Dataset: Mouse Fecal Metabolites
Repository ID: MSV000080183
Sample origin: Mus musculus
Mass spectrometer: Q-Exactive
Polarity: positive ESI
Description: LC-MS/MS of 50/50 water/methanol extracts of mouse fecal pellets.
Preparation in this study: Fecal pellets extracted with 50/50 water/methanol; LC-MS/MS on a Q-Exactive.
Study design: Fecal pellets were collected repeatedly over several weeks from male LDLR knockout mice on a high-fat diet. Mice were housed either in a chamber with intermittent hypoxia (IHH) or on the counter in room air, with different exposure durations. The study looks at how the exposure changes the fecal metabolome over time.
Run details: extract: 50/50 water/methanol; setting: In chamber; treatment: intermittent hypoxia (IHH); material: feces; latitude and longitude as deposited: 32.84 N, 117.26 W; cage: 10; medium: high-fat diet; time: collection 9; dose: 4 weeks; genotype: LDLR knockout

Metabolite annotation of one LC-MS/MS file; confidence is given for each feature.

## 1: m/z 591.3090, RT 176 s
strong (>30%): 591.309 [precursor] 476.247 [C26H38NO5S+ loss of C5H9NO2] 466.296 351.232 333.221 209.133 126.022 [C2H8NO3S+] 70.065 [C4H8N+]
medium (5-30%): 494.265 [C30H38O6+•] 467.297 458.238 [C26H36NO4S+ loss of C5H11NO3] 447.353 352.240 343.165 [C19H23N2O4+] 334.223 315.216 283.112 255.116 227.146 [C13H23OS+] 213.128 [C15H17O+] 210.139 [C16H18+•] 208.064 [C7H14NO4S+] 199.150 [C12H23S+] 180.104 [C7H18NO2S+] 136.077 121.103 120.081 [C8H10N+] 119.087 116.072 109.103 95.087 [C7H11+] 93.071 [C7H9+] 86.096 [C5H12N+] 85.065 [C5H9O+] 81.071 [C6H9+] 72.081 [C4H10N+]
The ion is C31H47N2O7S+. Likely class: Steroids and steroid derivatives.

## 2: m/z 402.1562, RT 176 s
strong (>30%): 384.147 [C18H26NO6S+ loss of H2O] 259.132 [C16H19O3+ loss of C2H9NO4S] 231.138 [C15H19O2+ loss of C3H9NO5S] 126.022 [C2H8NO3S+]
medium (5-30%): 385.237 385.150 367.228 285.185 267.173 260.136 241.122 [C16H17O2+ loss of C2H11NO5S] 232.142 217.126 [C11H21O2S+ loss of C7H7NO5] 213.128 [C15H17O+ loss of C3H11NO6S] 203.110 [C10H19O2S+ loss of C8H9NO5] 199.112 [C14H15O+] 189.091 [C12H13O2+] 165.091 [C10H13O2+] 159.117 [C12H15+] 151.075 [C9H11O2+] 149.097 [C10H13O+] 145.101 [C11H13+] 137.096 [C9H13O+] 135.081 [C9H11O+] 133.101 [C10H13+] 121.101 [C9H13+] 120.081 [C8H10N+] 119.086 [C9H11+] 109.101 [C8H13+] 107.085 [C8H11+] 95.085 [C7H11+] 93.071 [C7H9+] 86.096 [C5H12N+] 81.070 [C6H9+] 72.081 [C4H10N+] 70.065 [C4H8N+]
C18H28NO7S+; most likely C18H27NO7S as [M+H]+. No structure assigned.
Chance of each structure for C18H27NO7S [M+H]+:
- CC1=C(C)C(=O)C(CCC(C)(O)CCC(=O)NCCS(=O)(=O)O)=C(C)C1=O (in silico): 11%
- other: 89%

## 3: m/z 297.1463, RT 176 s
strong (>30%): 279.137 [C19H19O2+ loss of H2O] 261.127 [C19H17O+ loss of 2 H2O] 237.091 [C16H13O2+ loss of C3H8O] 211.075 [C14H11O2+ loss of C5H10O]
medium (5-30%): 297.148 [precursor] 280.141 262.130 253.195 251.179 251.142 [C18H19O+ loss of CH2O2] 251.106 [C17H15O2+ loss of C2H6O] 238.095 233.096 [C17H13O+ loss of C2H8O2] 225.091 [C15H13O2+ loss of C4H8O] 224.079 223.111 [C16H15O+ loss of C3H6O2] 223.076 [C15H11O2+ loss of C4H10O] 221.097 [C16H13O+ loss of C3H8O2] 219.081 [C16H11O+ loss of C3H10O2] 209.096 [C15H13O+ loss of C4H8O2] 199.076 [C13H11O2+ loss of C6H10O] 183.081 [C13H11O+ loss of C6H10O2] 171.117 [C13H15+ loss of C6H6O3] 145.101 [C11H13+ loss of C8H8O3] 133.101 [C10H13+ loss of C9H8O3] 133.065 [C9H9O+ loss of C10H12O2] 131.086 [C10H11+ loss of C9H10O3] 121.101 [C9H13+ loss of C10H8O3] 116.071 109.101 [C8H13+ loss of C11H8O3] 109.065 [C7H9O+ loss of C12H12O2] 107.085 [C8H11+ loss of C11H10O3] 99.080 [C6H11O+ loss of C13H10O2] 95.085 [C7H11+] 87.044 [C4H7O2+] 81.070 [C6H9+]
C19H21O3+; most likely C19H20O3 as [M+H]+. No structure assigned.

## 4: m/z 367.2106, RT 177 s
strong (>30%): 367.211 [precursor] 349.201 [C20H29O5+ loss of H2O] 331.190 [C20H27O4+ loss of 2 H2O] 303.194 [C19H27O3+ loss of CH2O2 + H2O] 289.179 [C18H25O3+ loss of C2H6O3] 285.184 [C19H25O2+ loss of CH6O4] 267.174 [C19H23O+ loss of CH8O5] 243.174 [C17H23O+ loss of C3H8O5] 225.164 [C17H21+ loss of C3H10O6] 95.085 [C7H11+]
medium (5-30%): 350.203 332.193 319.189 [C19H27O4+ loss of CH4O2] 313.180 [C20H25O3+ loss of 3 H2O] 286.188 273.184 [C18H25O2+ loss of C2H6O4] 269.193 257.190 [C18H25O+ loss of C2H6O5] 255.174 [C18H23O+ loss of C2H8O5] 253.198 251.179 [C19H23+ loss of CH8O6] 239.179 [C18H23+ loss of C2H8O6] 197.133 [C15H17+ loss of C5H14O6] 189.127 [C13H17O+ loss of C7H14O5] 183.117 [C14H15+ loss of C6H16O6] 159.117 [C12H15+] 147.117 [C11H15+] 145.101 [C11H13+] 133.101 [C10H13+] 126.022 119.086 [C9H11+] 109.101 [C8H13+] 107.085 [C8H11+] 105.070 [C8H9+] 93.070 [C7H9+] 81.070 [C6H9+]
The ion is C20H31O6+.

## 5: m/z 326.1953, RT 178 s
strong (>30%): 308.185 [C17H26NO4+ loss of H2O] 262.179 [C16H24NO2+ loss of CH2O2 + H2O] 233.153 [C15H21O2+ loss of C2H7NO3] 215.143 [C15H19O+ loss of C2H9NO4] 191.143 [C13H19O+ loss of C4H9NO4] 187.148 [C14H19+ loss of C3H9NO5] 182.118 [C10H16NO2+ loss of C7H12O3] 173.132 [C13H17+ loss of C4H11NO5] 137.060 [C8H9O2+ loss of C9H19NO3] 135.080 [C9H11O+ loss of C8H17NO4] 125.096 [C8H13O+] 107.086 [C8H11+] 95.085 [C7H11+] 93.070 [C7H9+] 81.070 [C6H9+] 76.039 [C2H6NO2+]
medium (5-30%): 291.196 280.190 [C16H26NO3+ loss of CH2O2] 234.157 205.159 [C14H21O+ loss of C3H7NO4] 197.133 [C15H17+ loss of C2H11NO5] 183.122 163.075 [C10H11O2+ loss of C7H17NO3] 159.117 [C12H15+ loss of C5H13NO5] 147.117 [C11H15+ loss of C6H13NO5] 145.101 [C11H13+ loss of C6H15NO5] 135.117 [C10H15+ loss of C7H13NO5] 133.103 123.117 [C9H15+] 123.080 [C8H11O+] 123.044 [C7H7O2+] 121.101 [C9H13+] 119.086 [C9H11+] 109.101 [C8H13+] 105.070 [C8H9+] 69.070 [C5H9+]
The ion is C17H28NO5+.

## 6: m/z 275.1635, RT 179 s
strong (>30%): 275.164 [precursor] 259.132 [C16H19O3+ loss of CH4] 231.138 [C15H19O2+ loss of C2H4O] 229.158 [C16H21O+ loss of CH2O2] 147.081 [C10H11O+ loss of C7H12O2] 107.049 [C7H7O+ loss of C10H16O2]
medium (5-30%): 257.157 231.178 230.162 217.122 [C14H17O2+ loss of C3H6O] 213.167 211.148 [C16H19+ loss of CH2O2 + H2O] 203.107 [C13H15O2+ loss of C4H8O] 189.091 [C12H13O2+ loss of C5H10O] 187.112 [C13H15O+ loss of C4H8O2] 179.070 [C10H11O3+ loss of C7H12] 173.096 [C12H13O+ loss of C5H10O2] 171.117 [C13H15+ loss of C4H8O3] 161.096 [C11H13O+ loss of C6H10O2] 159.080 [C11H11O+ loss of C6H12O2] 148.086 145.101 [C11H13+ loss of C6H10O3] 133.065 [C9H9O+ loss of C8H14O2] 123.081 [C8H11O+ loss of C9H12O2] 121.101 [C9H13+ loss of C8H10O3] 121.065 [C8H9O+ loss of C9H14O2] 119.086 [C9H11+ loss of C8H12O3] 109.101 [C8H13+ loss of C9H10O3] 109.065 [C7H9O+ loss of C10H14O2] 105.070 [C8H9+ loss of C9H14O3] 99.044 [C5H7O2+ loss of C12H16O] 97.065 [C6H9O+ loss of C11H14O2] 95.085 [C7H11+ loss of C10H12O3] 83.049 [C5H7O+ loss of C12H16O2] 81.070 [C6H9+ loss of C11H14O3] 55.055 [C4H7+]
C17H23O3+; most likely C17H22O3 as [M+H]+. No structure assigned.
Chance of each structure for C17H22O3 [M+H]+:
- Podocarpic acid, CC1(C(=O)O)CCCC2(C)c3cc(O)ccc3CCC12: 46%
- 13-Hydroxy-8,11,13-podocarpatrien-18-oic acid, CC1(C(=O)O)CCCC2(C)c3ccc(O)cc3CCC12: 14%
- COc1ccc2c(c1)C1(C)CCCC(C)(C(=O)O)C1C2: 3%
- other: 37%

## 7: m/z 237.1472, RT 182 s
strong (>30%): 237.148 [precursor] 181.086 [C10H13O3+ loss of C4H8] 135.080 [C9H11O+ loss of C5H10O2]
medium (5-30%): 219.141 191.143 [C13H19O+ loss of CH2O2] 182.090 177.127 [C12H17O+ loss of C2H4O2] 159.117 [C12H15+ loss of C2H6O3] 137.060 [C8H9O2+ loss of C6H12O] 136.084 121.101 [C9H13+ loss of C5H8O3] 111.080 [C7H11O+ loss of C7H10O2] 107.085 [C8H11+ loss of C6H10O3] 95.085 [C7H11+ loss of C7H10O3] 93.070 [C7H9+ loss of C7H12O3] 81.070 [C6H9+ loss of C8H12O3] 69.070 [C5H9+ loss of C9H12O3]
weak (<5%): 201.130 175.114 173.132 [C13H17+ loss of CH2O2 + H2O] 149.098 147.118 137.098 135.119 133.103 131.087 123.082 121.066 119.086 [C9H11+ loss of C5H10O3] 109.101 [C8H13+ loss of C6H8O3] 109.066 [C7H9O+ loss of C7H12O2] 107.050 [C7H7O+ loss of C7H14O2] 105.071 [C8H9+ loss of C6H12O3] 91.055 79.055 67.055
The ion is C14H21O3+.

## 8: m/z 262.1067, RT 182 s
strong (>30%): 216.102 [C13H14NO2+ loss of CH2O2]
medium (5-30%): 227.127 217.105 156.081 [C11H10N+ loss of C3H6O4] 91.054 [C7H7+ loss of C7H9NO4]
weak (<5%): 198.092 191.107 174.091 [C11H12NO+ loss of C3H4O3] 173.083
C14H16NO4+; most likely C14H15NO4 as [M+H]+. No structure assigned.

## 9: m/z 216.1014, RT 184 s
strong (>30%): 216.102 [precursor] 91.054 [C7H7+ loss of C6H7NO2]
medium (5-30%): 199.114 198.149 198.091 [C13H12NO+ loss of H2O] 174.091 [C11H12NO+ loss of C2H2O] 173.083 [C11H11NO+•] 172.078 171.116 170.098 157.103 156.081 [C11H10N+ loss of C2H4O2] 155.071 138.057 131.087 129.072 119.087 [C9H11+ loss of C4H3NO2] 117.071 112.040 [C5H6NO2+ loss of C8H8] 107.086 [C8H11+ loss of C5H3NO2] 95.086 [C7H11+ loss of C6H3NO2] 93.070 [C7H9+ loss of C6H5NO2] 81.071 [C6H9+ loss of C7H5NO2] 72.081
weak (<5%): 201.117 199.151 199.097 152.145 143.088 135.118 111.044 [C6H7O2+ loss of C7H7N] 105.071 [C8H9+ loss of C5H5NO2] 92.058 85.065 [C5H9O+ loss of C8H5NO] 70.066 [C4H8N+ loss of C9H6O2] 69.071 [C5H9+ loss of C8H5NO2]
The ion is C13H14NO2+.

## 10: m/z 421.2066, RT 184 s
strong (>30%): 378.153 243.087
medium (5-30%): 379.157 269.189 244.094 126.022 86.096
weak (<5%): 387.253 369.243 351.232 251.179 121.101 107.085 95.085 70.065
Unknown.

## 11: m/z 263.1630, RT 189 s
strong (>30%): 263.164 [precursor] 245.153 [C16H21O2+ loss of H2O] 217.158 [C15H21O+ loss of CH2O2] 203.143 [C14H19O+ loss of C2H4O2] 195.117 [C15H15+ loss of CH8O3]
medium (5-30%): 247.169 219.138 [C14H19O2+ loss of C2H4O] 217.124 [C14H17O2+ loss of C2H6O] 207.105 204.150 [C14H20O+•] 203.070 201.127 [C14H17O+ loss of C2H6O2] 199.148 [C15H19+ loss of CH2O2 + H2O] 175.150 175.114 173.135 165.091 [C10H13O2+ loss of C6H10O] 161.096 [C11H13O+ loss of C5H10O2] 159.117 [C12H15+ loss of C4H8O3] 159.080 [C11H11O+ loss of C5H12O2] 147.080 [C10H11O+ loss of C6H12O2] 145.101 [C11H13+ loss of C5H10O3] 143.085 [C11H11+ loss of C5H12O3] 133.101 [C10H13+ loss of C6H10O3] 131.086 [C10H11+ loss of C6H12O3] 121.101 [C9H13+ loss of C7H10O3] 120.082 119.086 [C9H11+ loss of C7H12O3] 111.044 [C6H7O2+ loss of C10H16O] 109.102 [C8H13+ loss of C8H10O3] 107.086 [C8H11+ loss of C8H12O3] 105.070 [C8H9+ loss of C8H14O3] 95.086 [C7H11+ loss of C9H12O3] 93.070 [C7H9+ loss of C9H14O3] 81.070 [C6H9+ loss of C10H14O3] 69.070 [C5H9+ loss of C11H14O3]
Precursor ion composition C16H23O3+; no structure assigned.

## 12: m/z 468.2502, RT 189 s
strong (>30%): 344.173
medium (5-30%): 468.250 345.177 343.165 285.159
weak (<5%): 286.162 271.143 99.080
Unassigned.
